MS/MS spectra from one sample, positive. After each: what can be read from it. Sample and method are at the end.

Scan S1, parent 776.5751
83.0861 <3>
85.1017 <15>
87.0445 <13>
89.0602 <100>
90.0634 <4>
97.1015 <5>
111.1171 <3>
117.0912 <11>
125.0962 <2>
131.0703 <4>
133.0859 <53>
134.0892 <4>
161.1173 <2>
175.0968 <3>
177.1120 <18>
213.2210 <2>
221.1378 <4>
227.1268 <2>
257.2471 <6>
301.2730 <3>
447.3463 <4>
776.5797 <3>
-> Ion C38H82NO14+, likely [M+NH4]+ of C38H78O14; structure open. Likely class: Organooxygen compounds. Estimated probability 0.91. Eluted at 5.5 min.
Candidates for C38H78O14 [M+NH4]+, with the chance of each: CCCCCCCCCCCCOCCOCCOCCOCCOCCOCCOCCOCCOCCOCCOCCOCCOCCO: 30% | other: 70%
Peak formulas, by exact mass: 85.1017: C6H13+ | 87.0445: C4H7O2+ | 89.0602: C4H9O2+ | 97.1015: C7H13+ | 117.0912: C6H13O2+ | 131.0703: C6H11O3+ | 133.0859: C6H13O3+ | 177.1120: C8H17O4+ | 257.2471: C16H33O2+ | 776.5797: C38H82NO14+ precursor

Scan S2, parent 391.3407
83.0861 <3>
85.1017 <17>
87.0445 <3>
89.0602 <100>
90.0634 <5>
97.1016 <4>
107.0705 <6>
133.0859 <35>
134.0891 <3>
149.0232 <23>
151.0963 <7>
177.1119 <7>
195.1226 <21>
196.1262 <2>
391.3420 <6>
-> The ion is C22H47O5+. Likely class: Organooxygen compounds. Estimated probability 1.00. Eluted at 5.8 min.
Peak formulas, by exact mass: 85.1017: C6H13+ | 107.0705: C4H11O3+ | 151.0963: C6H15O4+ | 195.1226: C8H19O5+ | 391.3420: C22H47O5+ precursor

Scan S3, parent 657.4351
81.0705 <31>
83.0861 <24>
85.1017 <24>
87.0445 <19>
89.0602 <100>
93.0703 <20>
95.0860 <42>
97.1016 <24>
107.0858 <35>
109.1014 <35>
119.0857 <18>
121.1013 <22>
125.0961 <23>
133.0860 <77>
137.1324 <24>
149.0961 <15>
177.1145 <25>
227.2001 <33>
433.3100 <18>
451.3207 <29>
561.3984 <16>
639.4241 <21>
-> Formula only (level 4): C39H60O8, [M+H]+. Eluted at 5.4 min.
Peak formulas, by exact mass: 81.0705: C6H9+ | 83.0861: C6H11+ | 85.1017: C6H13+ | 87.0445: C4H7O2+ | 93.0703: C7H9+ | 95.0860: C7H11+ | 97.1016: C7H13+ | 107.0858: C8H11+ | 109.1014: C8H13+ | 119.0857: C9H11+ | 121.1013: C9H13+ | 137.1324: C10H17+ | 149.0961: C10H13O+ | 227.2001: C14H27O2+ | 433.3100: C30H41O2+ | 451.3207: C30H43O3+ | 639.4241: C39H59O7+ loss of H2O

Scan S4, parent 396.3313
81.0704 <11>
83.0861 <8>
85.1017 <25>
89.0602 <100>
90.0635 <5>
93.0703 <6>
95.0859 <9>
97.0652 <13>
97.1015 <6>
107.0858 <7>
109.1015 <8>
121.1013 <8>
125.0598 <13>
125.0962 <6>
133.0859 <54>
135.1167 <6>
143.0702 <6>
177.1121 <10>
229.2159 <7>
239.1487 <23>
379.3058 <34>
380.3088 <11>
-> Ion C20H46NO6+, likely [M+NH4]+ of C20H42O6; structure open. Likely class: Organooxygen compounds. Estimated probability 0.92. Eluted at 5.3 min.
Candidates for C20H42O6 [M+NH4]+, with the chance of each: 2-[2-[2-[2-(2-decoxyethoxy)ethoxy]ethoxy]ethoxy]ethanol, CCCCCCCCCCOCCOCCOCCOCCOCCO: 52% | CCCCC(C)CCCCOCCOCCOCCOCCOCCO: 6% | CCCCCCC(C)CCOCCOCCOCCOCCOCCO: 5% | CC(C)CCCCCCCOCCOCCOCCOCCOCCO: 4% | CCCCCC(C)CCCOCCOCCOCCOCCOCCO: 4% | other: 29%
Peak formulas, by exact mass: 81.0704: C6H9+ | 83.0861: C6H11+ | 85.1017: C6H13+ | 89.0602: C4H9O2+ | 93.0703: C7H9+ | 95.0859: C7H11+ | 97.0652: C6H9O+ | 97.1015: C7H13+ | 107.0858: C8H11+ | 109.1015: C8H13+ | 121.1013: C9H13+ | 125.0598: C7H9O2+ | 133.0859: C6H13O3+ | 135.1167: C10H15+ | 143.0702: C7H11O3+ | 177.1121: C8H17O4+ | 239.1487: C10H23O6+ | 379.3058: C20H43O6+ loss of NH3

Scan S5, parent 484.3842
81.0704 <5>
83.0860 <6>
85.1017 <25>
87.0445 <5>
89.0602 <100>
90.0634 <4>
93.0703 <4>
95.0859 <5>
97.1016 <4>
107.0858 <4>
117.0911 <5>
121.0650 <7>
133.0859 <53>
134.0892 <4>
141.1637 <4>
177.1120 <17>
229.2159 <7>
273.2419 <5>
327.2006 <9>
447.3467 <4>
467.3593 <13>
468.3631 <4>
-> Ion C24H54NO8+, likely [M+NH4]+ of C24H50O8; structure open. Likely class: Organooxygen compounds. Estimated probability 0.98. Eluted at 5.2 min.
Candidates for C24H50O8 [M+NH4]+, with the chance of each: CCCCCCCCCCOCCOCCOCCOCCOCCOCCOCCO: 50% | other: 50%
Peak formulas, by exact mass: 81.0704: C6H9+ | 83.0860: C6H11+ | 85.1017: C6H13+ | 87.0445: C4H7O2+ | 89.0602: C4H9O2+ | 93.0703: C7H9+ | 95.0859: C7H11+ | 107.0858: C8H11+ | 117.0911: C6H13O2+ | 121.0650: C8H9O+ | 133.0859: C6H13O3+ | 177.1120: C8H17O4+ | 229.2159: C14H29O2+ | 327.2006: C14H31O8+ | 467.3593: C24H51O8+ loss of NH3

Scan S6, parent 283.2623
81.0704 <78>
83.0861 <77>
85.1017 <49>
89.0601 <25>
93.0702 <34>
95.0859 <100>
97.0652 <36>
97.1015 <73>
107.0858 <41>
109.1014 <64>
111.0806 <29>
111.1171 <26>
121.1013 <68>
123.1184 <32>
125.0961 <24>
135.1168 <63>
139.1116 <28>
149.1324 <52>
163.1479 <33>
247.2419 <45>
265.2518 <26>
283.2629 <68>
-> Level 3: C18H34O2 | [M+H]+ | FA 18:1 or isomer. Class: fatty acid. Eluted at 5.6 min.
Peak formulas, by exact mass: 81.0704: C6H9+ | 83.0861: C6H11+ | 85.1017: C6H13+ | 93.0702: C7H9+ | 95.0859: C7H11+ | 97.0652: C6H9O+ | 97.1015: C7H13+ | 107.0858: C8H11+ | 109.1014: C8H13+ | 111.0806: C7H11O+ | 111.1171: C8H15+ | 121.1013: C9H13+ | 135.1168: C10H15+ | 139.1116: C9H15O+ | 149.1324: C11H17+ | 247.2419: C18H31+ loss of 2 H2O | 265.2518: C18H33O+ loss of H2O | 283.2629: C18H35O2+ precursor

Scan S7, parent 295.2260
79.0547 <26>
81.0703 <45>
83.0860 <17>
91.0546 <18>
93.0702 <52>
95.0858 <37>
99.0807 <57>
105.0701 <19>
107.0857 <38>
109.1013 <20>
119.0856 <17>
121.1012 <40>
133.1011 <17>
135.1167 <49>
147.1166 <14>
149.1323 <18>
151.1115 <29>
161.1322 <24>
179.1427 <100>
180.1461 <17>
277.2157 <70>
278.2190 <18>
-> [M+H]+ of FA 18:3;O, C18H30O3; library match, given at the level the spectrum supports. (fatty acid). Eluted at 5.3 min.
Peak formulas, by exact mass: 79.0547: C6H7+ | 81.0703: C6H9+ | 83.0860: C6H11+ | 91.0546: C7H7+ | 93.0702: C7H9+ | 95.0858: C7H11+ | 99.0807: C6H11O+ | 105.0701: C8H9+ | 107.0857: C8H11+ | 109.1013: C8H13+ | 119.0856: C9H11+ | 121.1012: C9H13+ | 133.1011: C10H13+ | 135.1167: C10H15+ | 147.1166: C11H15+ | 149.1323: C11H17+ | 151.1115: C10H15O+ | 161.1322: C12H17+ | 179.1427: C12H19O+ | 277.2157: C18H29O2+ loss of H2O

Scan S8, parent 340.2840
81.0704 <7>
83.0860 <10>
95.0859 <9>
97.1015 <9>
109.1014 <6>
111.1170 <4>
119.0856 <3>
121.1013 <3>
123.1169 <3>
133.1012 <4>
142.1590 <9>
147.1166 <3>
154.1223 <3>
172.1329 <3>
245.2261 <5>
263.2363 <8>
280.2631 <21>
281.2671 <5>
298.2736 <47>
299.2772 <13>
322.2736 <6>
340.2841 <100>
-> Ion C20H38NO3+, likely [M+H]+ of C20H37NO3; structure open. Likely class: Fatty Acyls. Estimated probability 0.79. Eluted at 5.6 min.
Peak formulas, by exact mass: 81.0704: C6H9+ | 83.0860: C6H11+ | 95.0859: C7H11+ | 97.1015: C7H13+ | 109.1014: C8H13+ | 111.1170: C8H15+ | 119.0856: C9H11+ | 121.1013: C9H13+ | 123.1169: C9H15+ | 133.1012: C10H13+ | 142.1590: C9H20N+ | 147.1166: C11H15+ | 154.1223: C9H16NO+ | 172.1329: C9H18NO2+ | 245.2261: C18H29+ loss of C2H9NO3 | 263.2363: C18H31O+ loss of C2H7NO2 | 280.2631: C18H34NO+ loss of C2H4O2 | 298.2736: C18H36NO2+ loss of C2H2O | 322.2736: C20H36NO2+ loss of H2O | 340.2841: C20H38NO3+ precursor

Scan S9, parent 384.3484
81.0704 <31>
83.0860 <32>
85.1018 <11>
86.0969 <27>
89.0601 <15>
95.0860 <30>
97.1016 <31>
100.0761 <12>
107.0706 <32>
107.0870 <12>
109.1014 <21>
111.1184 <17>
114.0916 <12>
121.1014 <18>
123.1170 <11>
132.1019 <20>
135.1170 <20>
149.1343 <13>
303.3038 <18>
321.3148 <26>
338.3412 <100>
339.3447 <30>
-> Ion formula probably C23H46NO3+. Estimated probability 0.89. Eluted at 5.9 min.
Peak formulas, by exact mass: 81.0704: C6H9+ | 83.0860: C6H11+ | 85.1018: C6H13+ | 86.0969: C5H12N+ | 95.0860: C7H11+ | 97.1016: C7H13+ | 100.0761: C5H10NO+ | 107.0706: C4H11O3+ | 109.1014: C8H13+ | 114.0916: C6H12NO+ | 121.1014: C9H13+ | 123.1170: C9H15+ | 132.1019: C6H14NO2+ | 135.1170: C10H15+ | 303.3038: C22H39+ loss of CH7NO3 | 321.3148: C22H41O+ loss of CH5NO2 | 338.3412: C22H44NO+ loss of CH2O2

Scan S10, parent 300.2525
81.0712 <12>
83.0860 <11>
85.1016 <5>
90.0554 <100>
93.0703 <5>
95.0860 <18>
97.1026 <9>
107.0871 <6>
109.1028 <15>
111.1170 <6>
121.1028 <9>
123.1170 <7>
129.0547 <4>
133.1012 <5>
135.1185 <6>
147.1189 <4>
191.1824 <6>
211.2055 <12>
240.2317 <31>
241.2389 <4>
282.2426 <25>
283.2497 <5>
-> Ion C17H34NO3+, likely [M+H]+ of C17H33NO3; structure open. Likely class: Carboxylic acids and derivatives. Estimated probability 0.94. Eluted at 5.4 min.
Candidates for C17H33NO3 [M+H]+, with the chance of each: 3-(tetradecanoylamino)propanoic acid, CCCCCCCCCCCCCC(=O)NCCC(=O)O: 36% | other: 64%
Peak formulas, by exact mass: 83.0860: C6H11+ | 85.1016: C6H13+ | 90.0554: C3H8NO2+ | 93.0703: C7H9+ | 95.0860: C7H11+ | 111.1170: C8H15+ | 123.1170: C9H15+ | 129.0547: C6H9O3+ | 133.1012: C10H13+ | 211.2055: C14H27O+ loss of C3H7NO2 | 240.2317: C15H30NO+ loss of C2H4O2 | 282.2426: C17H32NO2+ loss of H2O

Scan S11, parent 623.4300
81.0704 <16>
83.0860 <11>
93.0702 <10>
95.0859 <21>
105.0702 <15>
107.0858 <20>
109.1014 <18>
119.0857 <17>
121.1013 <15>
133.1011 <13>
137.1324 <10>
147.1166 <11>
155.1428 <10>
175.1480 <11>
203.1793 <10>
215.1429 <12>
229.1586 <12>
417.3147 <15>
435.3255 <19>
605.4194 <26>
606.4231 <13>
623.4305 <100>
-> The ion is C39H59O6+. Estimated probability 0.96. Eluted at 5.5 min.
Peak formulas, by exact mass: 81.0704: C6H9+ | 83.0860: C6H11+ | 93.0702: C7H9+ | 95.0859: C7H11+ | 105.0702: C8H9+ | 107.0858: C8H11+ | 109.1014: C8H13+ | 119.0857: C9H11+ | 121.1013: C9H13+ | 133.1011: C10H13+ | 137.1324: C10H17+ | 147.1166: C11H15+ | 155.1428: C10H19O+ | 175.1480: C13H19+ | 203.1793: C15H23+ | 215.1429: C15H19O+ | 229.1586: C16H21O+ | 417.3147: C30H41O+ | 435.3255: C30H43O2+ | 605.4194: C39H57O5+ loss of H2O | 623.4305: C39H59O6+ precursor

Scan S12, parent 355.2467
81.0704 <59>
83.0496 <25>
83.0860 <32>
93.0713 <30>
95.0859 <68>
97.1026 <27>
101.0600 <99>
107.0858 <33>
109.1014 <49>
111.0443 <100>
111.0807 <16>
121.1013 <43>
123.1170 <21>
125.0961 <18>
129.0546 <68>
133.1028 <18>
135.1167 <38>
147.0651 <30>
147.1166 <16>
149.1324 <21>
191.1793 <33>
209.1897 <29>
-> The ion is C20H35O5+. Estimated probability 1.00. Eluted at 5.2 min.
Peak formulas, by exact mass: 81.0704: C6H9+ | 83.0496: C5H7O+ | 83.0860: C6H11+ | 95.0859: C7H11+ | 101.0600: C5H9O2+ | 107.0858: C8H11+ | 109.1014: C8H13+ | 111.0443: C6H7O2+ | 111.0807: C7H11O+ | 121.1013: C9H13+ | 123.1170: C9H15+ | 129.0546: C6H9O3+ | 135.1167: C10H15+ | 147.0651: C6H11O4+ | 147.1166: C11H15+ | 149.1324: C11H17+ | 191.1793: C14H23+ | 209.1897: C14H25O+

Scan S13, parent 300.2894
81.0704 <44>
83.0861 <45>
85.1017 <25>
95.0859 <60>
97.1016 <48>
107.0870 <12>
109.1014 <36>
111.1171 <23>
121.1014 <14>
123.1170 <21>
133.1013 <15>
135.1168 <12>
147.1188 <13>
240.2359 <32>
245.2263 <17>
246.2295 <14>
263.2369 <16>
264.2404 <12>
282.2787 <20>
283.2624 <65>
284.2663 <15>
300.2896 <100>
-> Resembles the [M+H]+ spectrum of Heptadecanoyl Ethanolamide (CCCCCCCCCCCCCCCCC(=O)NCCO, m/z 314.3054); the precursor differs by -CH2. That gives C18H37NO2 ([M+H]+). Treat the relationship as a lead only. Eluted at 5.6 min.
Peak formulas, by exact mass: 81.0704: C6H9+ | 83.0861: C6H11+ | 85.1017: C6H13+ | 95.0859: C7H11+ | 97.1016: C7H13+ | 109.1014: C8H13+ | 111.1171: C8H15+ | 121.1014: C9H13+ | 123.1170: C9H15+ | 133.1013: C10H13+ | 135.1168: C10H15+ | 282.2787: C18H36NO+ loss of H2O | 283.2624: C18H35O2+ loss of NH3 | 300.2896: C18H38NO2+ precursor

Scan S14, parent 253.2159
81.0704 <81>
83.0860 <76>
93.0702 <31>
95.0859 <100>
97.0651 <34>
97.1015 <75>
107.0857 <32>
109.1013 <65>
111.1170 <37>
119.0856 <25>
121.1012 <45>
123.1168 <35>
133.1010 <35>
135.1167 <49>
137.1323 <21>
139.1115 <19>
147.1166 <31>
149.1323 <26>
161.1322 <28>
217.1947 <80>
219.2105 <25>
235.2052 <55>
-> The ion is C16H29O2+. Likely class: Fatty Acyls. Estimated probability 1.00. Eluted at 5.2 min.
Peak formulas, by exact mass: 81.0704: C6H9+ | 83.0860: C6H11+ | 93.0702: C7H9+ | 95.0859: C7H11+ | 97.0651: C6H9O+ | 97.1015: C7H13+ | 107.0857: C8H11+ | 109.1013: C8H13+ | 111.1170: C8H15+ | 119.0856: C9H11+ | 121.1012: C9H13+ | 123.1168: C9H15+ | 133.1010: C10H13+ | 135.1167: C10H15+ | 137.1323: C10H17+ | 139.1115: C9H15O+ | 149.1323: C11H17+ | 217.1947: C16H25+ loss of 2 H2O | 235.2052: C16H27O+ loss of H2O

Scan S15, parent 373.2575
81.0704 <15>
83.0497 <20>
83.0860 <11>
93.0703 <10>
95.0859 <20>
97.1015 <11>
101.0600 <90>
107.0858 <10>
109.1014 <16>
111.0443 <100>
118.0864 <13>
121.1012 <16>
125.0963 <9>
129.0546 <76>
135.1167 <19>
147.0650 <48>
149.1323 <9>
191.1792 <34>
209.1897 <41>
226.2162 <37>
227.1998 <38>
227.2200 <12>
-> Ion C20H37O6+, likely [M+H]+ of C20H36O6; structure open. Estimated probability 0.97. Eluted at 5.2 min.
Peak formulas, by exact mass: 81.0704: C6H9+ | 83.0497: C5H7O+ | 83.0860: C6H11+ | 93.0703: C7H9+ | 95.0859: C7H11+ | 97.1015: C7H13+ | 101.0600: C5H9O2+ | 107.0858: C8H11+ | 109.1014: C8H13+ | 111.0443: C6H7O2+ | 121.1012: C9H13+ | 129.0546: C6H9O3+ | 135.1167: C10H15+ | 147.0650: C6H11O4+ | 149.1323: C11H17+ | 191.1792: C14H23+ | 209.1897: C14H25O+ | 227.1998: C14H27O2+

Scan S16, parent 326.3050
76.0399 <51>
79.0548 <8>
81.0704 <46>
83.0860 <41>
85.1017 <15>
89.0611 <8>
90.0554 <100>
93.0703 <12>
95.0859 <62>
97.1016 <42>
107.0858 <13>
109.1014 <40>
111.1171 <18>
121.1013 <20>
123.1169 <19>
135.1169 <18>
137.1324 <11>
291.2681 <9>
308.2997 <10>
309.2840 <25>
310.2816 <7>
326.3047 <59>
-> The ion is C20H40NO2+. Estimated probability 1.00. Eluted at 5.7 min.
Peak formulas, by exact mass: 76.0399: C2H6NO2+ | 79.0548: C6H7+ | 81.0704: C6H9+ | 83.0860: C6H11+ | 85.1017: C6H13+ | 90.0554: C3H8NO2+ | 93.0703: C7H9+ | 95.0859: C7H11+ | 97.1016: C7H13+ | 107.0858: C8H11+ | 109.1014: C8H13+ | 111.1171: C8H15+ | 121.1013: C9H13+ | 123.1169: C9H15+ | 135.1169: C10H15+ | 137.1324: C10H17+ | 291.2681: C20H35O+ loss of H2O + NH3 | 326.3047: C20H40NO2+ precursor

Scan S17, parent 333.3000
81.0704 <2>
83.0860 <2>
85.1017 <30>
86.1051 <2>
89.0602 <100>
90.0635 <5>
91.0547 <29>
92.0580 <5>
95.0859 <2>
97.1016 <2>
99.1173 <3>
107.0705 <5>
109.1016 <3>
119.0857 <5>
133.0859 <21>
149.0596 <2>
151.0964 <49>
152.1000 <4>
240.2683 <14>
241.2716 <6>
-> The ion is C19H41O4+. Likely class: Organooxygen compounds. Estimated probability 1.00. Eluted at 5.6 min.
Peak formulas, by exact mass: 85.1017: C6H13+ | 91.0547: C7H7+ | 107.0705: C4H11O3+ | 119.0857: C9H11+ | 151.0964: C6H15O4+

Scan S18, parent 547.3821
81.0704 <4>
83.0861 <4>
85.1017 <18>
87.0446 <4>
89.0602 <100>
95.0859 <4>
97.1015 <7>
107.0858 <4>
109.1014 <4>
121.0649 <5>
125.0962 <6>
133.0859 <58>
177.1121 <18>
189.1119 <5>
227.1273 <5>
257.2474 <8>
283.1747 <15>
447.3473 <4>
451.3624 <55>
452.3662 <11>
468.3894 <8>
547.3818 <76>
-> Ion C27H56NaO9+, likely [M+Na]+ of C27H56O9; structure open. Likely class: Organooxygen compounds. Another ion of the same compound would help confirm this. Estimated probability 0.92. Eluted at 5.4 min.
Peak formulas, by exact mass: 83.0861: C6H11+ | 85.1017: C6H13+ | 87.0446: C4H7O2+ | 89.0602: C4H9O2+ | 95.0859: C7H11+ | 97.1015: C7H13+ | 109.1014: C8H13+ | 121.0649: C8H9O+ | 133.0859: C6H13O3+ | 177.1121: C8H17O4+ | 189.1119: C9H17O4+ | 227.1273: C12H19O4+ | 257.2474: C16H33O2+ | 283.1747: C12H27O7+ | 451.3624: C24H51O7+ loss of C3H5NaO2 | 547.3818: C27H56NaO9+ precursor

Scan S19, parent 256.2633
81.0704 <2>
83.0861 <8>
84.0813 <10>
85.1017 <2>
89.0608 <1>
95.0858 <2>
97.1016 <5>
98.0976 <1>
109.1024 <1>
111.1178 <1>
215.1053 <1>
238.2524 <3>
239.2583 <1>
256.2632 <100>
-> Ion C16H34NO+, likely [M+H]+ of C16H33NO; structure open. Estimated probability 0.94. Eluted at 5.9 min.
Peak formulas, by exact mass: 81.0704: C6H9+ | 83.0861: C6H11+ | 84.0813: C5H10N+ | 85.1017: C6H13+ | 95.0858: C7H11+ | 97.1016: C7H13+ | 111.1178: C8H15+ | 238.2524: C16H32N+ loss of H2O | 256.2632: C16H34NO+ precursor

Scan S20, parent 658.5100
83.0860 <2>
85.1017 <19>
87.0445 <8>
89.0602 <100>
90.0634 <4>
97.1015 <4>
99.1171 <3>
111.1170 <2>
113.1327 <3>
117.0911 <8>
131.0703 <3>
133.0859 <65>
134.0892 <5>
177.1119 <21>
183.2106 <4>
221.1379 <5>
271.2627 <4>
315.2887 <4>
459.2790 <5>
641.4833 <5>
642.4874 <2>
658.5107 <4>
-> Level 3: related to the [M+NH4]+ ion of Polidocanol, CCCCCCCCCCCCOCCOCCOCCOCCOCCOCCOCCOCCOCCO, with +C3H6O (+58.0419 Da). So [M+NH4]+ of C33H68O11. The scaffold is a hypothesis. Eluted at 5.6 min.
Peak formulas, by exact mass: 83.0860: C6H11+ | 85.1017: C6H13+ | 87.0445: C4H7O2+ | 89.0602: C4H9O2+ | 97.1015: C7H13+ | 99.1171: C7H15+ | 111.1170: C8H15+ | 113.1327: C8H17+ | 117.0911: C6H13O2+ | 131.0703: C6H11O3+ | 133.0859: C6H13O3+ | 177.1119: C8H17O4+ | 221.1379: C10H21O5+ | 271.2627: C17H35O2+ | 315.2887: C19H39O3+ | 641.4833: C33H69O11+ loss of NH3 | 658.5107: C33H72NO11+ precursor

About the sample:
Source given for the study: environmental samples
Acquired on: Q Exactive
This injection: extract: 50% ethanol swab; setting: roommates apartment; material: surface swab
Study: MS Human Habitat Group 4
Tags: Room, floor, furniture, environment
